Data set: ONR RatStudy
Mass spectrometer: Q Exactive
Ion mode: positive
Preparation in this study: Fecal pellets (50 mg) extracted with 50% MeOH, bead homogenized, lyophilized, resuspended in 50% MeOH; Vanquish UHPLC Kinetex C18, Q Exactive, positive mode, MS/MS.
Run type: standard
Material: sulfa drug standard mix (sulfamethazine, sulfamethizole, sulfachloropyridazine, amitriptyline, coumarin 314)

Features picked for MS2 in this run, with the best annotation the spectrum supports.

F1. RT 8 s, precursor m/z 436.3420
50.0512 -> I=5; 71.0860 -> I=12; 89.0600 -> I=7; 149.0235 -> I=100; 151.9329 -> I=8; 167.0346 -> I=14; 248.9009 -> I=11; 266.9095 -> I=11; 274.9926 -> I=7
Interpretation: Likely formula C26H42O4 ([M+NH4]+, ion C26H46NO4+). Class: Benzene and substituted derivatives. Estimated probability 0.90.
Candidates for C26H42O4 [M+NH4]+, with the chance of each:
  Dinonyl phthalate, CCCCCCCCCOC(=O)c1ccccc1C(=O)OCCCCCCCCC (11%)
  Octyl decyl phthalate, CCCCCCCCCCOC(=O)c1ccccc1C(=O)OCCCCCCCC (5%)
  1-O-heptyl 2-O-undecyl benzene-1,2-dicarboxylate, CCCCCCCCCCCOC(=O)c1ccccc1C(=O)OCCCCCCC (4%)
  bis(2-ethylheptyl) benzene-1,2-dicarboxylate, CCCCCC(CC)COC(=O)c1ccccc1C(=O)OCC(CC)CCCCC (3%)
  none of these (77%)

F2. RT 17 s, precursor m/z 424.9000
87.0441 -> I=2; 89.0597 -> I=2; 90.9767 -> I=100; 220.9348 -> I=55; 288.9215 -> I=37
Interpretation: Unknown.

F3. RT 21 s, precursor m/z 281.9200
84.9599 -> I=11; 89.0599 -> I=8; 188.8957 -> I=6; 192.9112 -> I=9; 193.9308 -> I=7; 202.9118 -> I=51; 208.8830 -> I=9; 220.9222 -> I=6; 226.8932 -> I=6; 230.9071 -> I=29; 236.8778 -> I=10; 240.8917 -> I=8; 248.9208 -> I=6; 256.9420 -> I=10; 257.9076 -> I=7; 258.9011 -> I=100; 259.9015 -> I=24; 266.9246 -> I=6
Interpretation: No annotation.

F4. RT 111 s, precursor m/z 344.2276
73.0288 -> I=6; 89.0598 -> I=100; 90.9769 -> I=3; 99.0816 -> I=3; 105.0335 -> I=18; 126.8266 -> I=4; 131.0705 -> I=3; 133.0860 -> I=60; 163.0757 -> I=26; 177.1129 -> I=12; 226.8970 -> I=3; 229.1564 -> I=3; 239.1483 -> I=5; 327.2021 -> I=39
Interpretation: [M+NH4]+ of C14H30O8: heptaethylene glycol, OCCOCCOCCOCCOCCOCCOCCO, or an isomer much like it. Estimated probability 0.95.
Candidates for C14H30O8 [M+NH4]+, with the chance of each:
  heptaethylene glycol, OCCOCCOCCOCCOCCOCCOCCO (43%)
  none of these (57%)

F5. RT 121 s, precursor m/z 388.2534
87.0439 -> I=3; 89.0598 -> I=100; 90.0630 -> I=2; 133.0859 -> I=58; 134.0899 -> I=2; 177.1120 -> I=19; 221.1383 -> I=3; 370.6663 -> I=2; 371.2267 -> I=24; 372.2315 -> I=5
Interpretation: Octaethylene glycol, OCCOCCOCCOCCOCCOCCOCCOCCO; C16H34O9, [M+NH4]+. No standard was run. Estimated probability 0.90.
Candidates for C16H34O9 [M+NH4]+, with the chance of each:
  Octaethylene glycol, OCCOCCOCCOCCOCCOCCOCCOCCO (90%)
  none of these (10%)

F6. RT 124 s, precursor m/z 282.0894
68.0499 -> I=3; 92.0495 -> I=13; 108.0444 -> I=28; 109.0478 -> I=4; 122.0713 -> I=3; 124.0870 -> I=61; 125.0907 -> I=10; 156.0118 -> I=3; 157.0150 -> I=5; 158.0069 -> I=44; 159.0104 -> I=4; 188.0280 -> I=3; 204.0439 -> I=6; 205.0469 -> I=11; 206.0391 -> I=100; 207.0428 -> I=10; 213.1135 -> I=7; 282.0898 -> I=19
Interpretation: No confident match or formula.

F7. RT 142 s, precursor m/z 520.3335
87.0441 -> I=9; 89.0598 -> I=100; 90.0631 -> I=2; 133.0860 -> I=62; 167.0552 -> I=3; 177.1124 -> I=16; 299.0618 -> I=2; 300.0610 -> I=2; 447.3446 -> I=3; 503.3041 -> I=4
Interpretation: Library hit: undecaethylene glycol; C22H46O12; [M+NH4]+; OCCOCCOCCOCCOCCOCCOCCOCCOCCOCCOCCO.

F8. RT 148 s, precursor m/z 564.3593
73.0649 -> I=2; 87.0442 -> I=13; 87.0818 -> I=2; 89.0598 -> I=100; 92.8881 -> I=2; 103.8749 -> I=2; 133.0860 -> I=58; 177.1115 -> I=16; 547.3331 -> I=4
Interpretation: Formula C24H50O13, ion [M+NH4]+. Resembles dodecaethylene glycol (OCCOCCOCCOCCOCCOCCOCCOCCOCCOCCOCCOCCO) but not peak for peak; possibly an isomer.

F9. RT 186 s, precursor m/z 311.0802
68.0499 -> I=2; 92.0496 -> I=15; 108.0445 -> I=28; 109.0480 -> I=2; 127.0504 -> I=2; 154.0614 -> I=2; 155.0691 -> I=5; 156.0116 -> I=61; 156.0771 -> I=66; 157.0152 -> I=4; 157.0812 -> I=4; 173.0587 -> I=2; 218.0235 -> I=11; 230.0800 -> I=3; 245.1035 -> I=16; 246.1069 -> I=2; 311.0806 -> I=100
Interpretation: C12H14N4O4S, seen as [M+H]+. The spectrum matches Sulfadimethoxine, COc1cc(NS(=O)(=O)c2ccc(N)cc2)nc(OC)n1 (MSI level 2). Could also be Sulfadoxine (COc1ncnc(NS(=O)(=O)c2ccc(N)cc2)c1OC).

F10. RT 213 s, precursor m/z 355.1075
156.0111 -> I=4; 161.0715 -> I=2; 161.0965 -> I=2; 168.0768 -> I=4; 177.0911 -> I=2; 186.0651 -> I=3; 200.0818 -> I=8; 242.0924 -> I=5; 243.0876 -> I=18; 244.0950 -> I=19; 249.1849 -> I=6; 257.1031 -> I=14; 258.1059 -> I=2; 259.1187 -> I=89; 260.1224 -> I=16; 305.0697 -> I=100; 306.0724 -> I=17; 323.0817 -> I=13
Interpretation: Likely formula C14H18N4O5S ([M+H]+, ion C14H19N4O5S+). Estimated probability 0.96.

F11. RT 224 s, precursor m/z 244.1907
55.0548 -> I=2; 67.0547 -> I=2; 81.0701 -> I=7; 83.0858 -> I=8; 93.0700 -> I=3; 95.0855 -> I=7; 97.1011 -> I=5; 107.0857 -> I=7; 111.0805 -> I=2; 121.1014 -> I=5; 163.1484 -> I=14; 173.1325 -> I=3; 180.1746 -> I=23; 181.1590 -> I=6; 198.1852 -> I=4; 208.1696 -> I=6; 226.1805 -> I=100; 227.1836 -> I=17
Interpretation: Likely formula C13H25NO3 ([M+H]+, ion C13H26NO3+). Class: Fatty Acyls. Estimated probability 0.98.
Candidates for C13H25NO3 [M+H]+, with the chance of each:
  13-amino-13-oxotridecanoic acid, NC(=O)CCCCCCCCCCCC(=O)O (in silico) (21%)
  none of these (79%)

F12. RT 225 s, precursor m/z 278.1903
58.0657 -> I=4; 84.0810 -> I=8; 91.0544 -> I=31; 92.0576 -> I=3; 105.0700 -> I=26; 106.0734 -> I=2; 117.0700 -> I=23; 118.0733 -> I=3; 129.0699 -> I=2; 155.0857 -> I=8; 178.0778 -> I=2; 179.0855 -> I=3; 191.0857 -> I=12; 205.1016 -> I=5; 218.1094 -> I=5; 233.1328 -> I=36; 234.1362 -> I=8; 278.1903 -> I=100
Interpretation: C20H23N, seen as [M+H]+. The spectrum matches Amitriptyline, C(C=C1c2ccccc2CCc2ccccc21)CN(C)C (MSI level 2). Stereochemistry is not determined.

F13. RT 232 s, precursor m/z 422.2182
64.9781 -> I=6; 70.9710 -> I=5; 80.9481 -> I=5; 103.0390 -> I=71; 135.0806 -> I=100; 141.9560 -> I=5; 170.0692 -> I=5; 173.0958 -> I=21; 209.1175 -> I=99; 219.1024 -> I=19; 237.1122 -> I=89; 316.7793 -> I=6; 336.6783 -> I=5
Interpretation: Likely formula C22H28O7 ([M+NH4]+, ion C22H32NO7+). Estimated probability 0.97.
Candidates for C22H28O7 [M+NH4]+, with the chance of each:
  CC(C)(c1ccc(OCC(O)CO)cc1)c1ccc(OCC(O)COC=O)cc1 (in silico) (19%)
  CC(C)(c1ccc(OCC(O)CO)cc1)c1ccc(OCC(CO)OC=O)cc1 (in silico) (3%)
  none of these (78%)

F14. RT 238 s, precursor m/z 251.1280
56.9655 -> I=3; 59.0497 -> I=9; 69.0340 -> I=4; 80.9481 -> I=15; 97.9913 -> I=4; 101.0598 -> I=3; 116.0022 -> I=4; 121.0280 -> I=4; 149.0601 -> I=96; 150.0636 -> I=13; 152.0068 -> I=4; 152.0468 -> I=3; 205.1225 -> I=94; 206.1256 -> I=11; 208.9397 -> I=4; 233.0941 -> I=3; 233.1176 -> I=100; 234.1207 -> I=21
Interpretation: Likely formula C14H18O4 ([M+H]+, ion C14H19O4+). Estimated probability 0.97.
Candidates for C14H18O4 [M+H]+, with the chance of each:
  5-(4-ethoxyphenyl)-3-methyl-5-oxopentanoic acid, CCOc1ccc(C(=O)CC(C)CC(=O)O)cc1 (22%)
  6-(4-ethoxyphenyl)-6-oxohexanoic acid, CCOc1ccc(C(=O)CCCCC(=O)O)cc1 (17%)
  none of these (61%)

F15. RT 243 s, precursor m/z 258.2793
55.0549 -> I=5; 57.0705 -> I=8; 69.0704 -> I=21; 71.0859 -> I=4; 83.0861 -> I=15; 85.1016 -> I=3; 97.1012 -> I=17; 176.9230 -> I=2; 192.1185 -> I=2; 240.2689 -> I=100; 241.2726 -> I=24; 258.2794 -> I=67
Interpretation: Likely formula C16H35NO ([M+H]+, ion C16H36NO+). Estimated probability 0.99.
Candidates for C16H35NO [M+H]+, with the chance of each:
  1-aminohexadecan-2-ol, CCCCCCCCCCCCCCC(O)CN (22%)
  CCCCCCCCCCCCC(O)CCCN (in silico) (3%)
  none of these (75%)

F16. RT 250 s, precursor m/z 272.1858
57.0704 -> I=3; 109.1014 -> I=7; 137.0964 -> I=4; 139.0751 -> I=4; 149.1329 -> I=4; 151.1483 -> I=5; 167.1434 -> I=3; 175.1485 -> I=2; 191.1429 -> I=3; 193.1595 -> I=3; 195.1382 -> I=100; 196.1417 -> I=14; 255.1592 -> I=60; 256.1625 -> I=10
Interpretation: Composition C14H26NO4+; not identified further. Estimated probability 1.00.

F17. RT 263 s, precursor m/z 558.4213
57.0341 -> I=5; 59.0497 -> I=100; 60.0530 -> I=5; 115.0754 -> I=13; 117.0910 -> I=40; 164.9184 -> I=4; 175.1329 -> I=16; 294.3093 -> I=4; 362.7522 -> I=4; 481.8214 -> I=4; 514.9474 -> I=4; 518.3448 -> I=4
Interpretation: PPG (9), CC(O)COC(C)COC(C)COC(C)COC(C)COC(C)COC(C)COC(C)COC(C)CO; C27H56O10, [M+NH4]+. No standard was run. Estimated probability 0.96.
Candidates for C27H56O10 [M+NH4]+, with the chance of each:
  PPG (9), CC(O)COC(C)COC(C)COC(C)COC(C)COC(C)COC(C)COC(C)COC(C)CO (96%)
  none of these (4%)

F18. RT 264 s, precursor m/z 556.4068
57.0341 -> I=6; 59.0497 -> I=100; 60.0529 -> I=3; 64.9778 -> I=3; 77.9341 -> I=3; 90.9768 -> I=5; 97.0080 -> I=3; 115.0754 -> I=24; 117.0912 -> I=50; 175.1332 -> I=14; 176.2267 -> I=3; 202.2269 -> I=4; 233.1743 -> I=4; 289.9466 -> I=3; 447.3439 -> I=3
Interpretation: Likely formula C27H54O10 ([M+NH4]+, ion C27H58NO10+). Estimated probability 0.94.
Candidates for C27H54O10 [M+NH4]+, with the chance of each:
  CC(O)COC(C)COC(C)COC(C)COC(C)COC(C)COC(C)COC(C)COCC1CO1 (in silico) (11%)
  CC(CO)OCC(C)OCC(C)OCC(C)OCC(C)OCC(C)OCC(C)OCC(C)OCC1CO1 (in silico) (3%)
  none of these (86%)

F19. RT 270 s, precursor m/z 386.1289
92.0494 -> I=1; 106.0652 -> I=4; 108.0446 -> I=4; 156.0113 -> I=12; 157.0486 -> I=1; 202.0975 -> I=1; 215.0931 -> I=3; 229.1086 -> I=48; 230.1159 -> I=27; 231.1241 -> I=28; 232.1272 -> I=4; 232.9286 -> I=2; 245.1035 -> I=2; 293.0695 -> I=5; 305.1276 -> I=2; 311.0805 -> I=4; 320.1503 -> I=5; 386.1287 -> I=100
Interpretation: Level 3: related to the [M+H]+ ion of Sulfapyrazole, Cc1cc(NS(=O)(=O)c2ccc(N)cc2)n(-c2ccccc2)n1, with +C2H3NO (+57.0215 Da). Ion C18H20N5O3S+, neutral C18H19N5O3S. The link is tentative.

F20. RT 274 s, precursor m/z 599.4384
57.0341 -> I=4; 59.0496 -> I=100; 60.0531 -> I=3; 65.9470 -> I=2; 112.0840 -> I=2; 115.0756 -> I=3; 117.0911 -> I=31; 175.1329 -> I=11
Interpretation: Neutral formula C30H62O11 ([M+H]+); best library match PPG (10), SMILES CC(O)COC(C)COC(C)COC(C)COC(C)COC(C)COC(C)COC(C)COC(C)COC(C)CO. Isomers are not excluded.
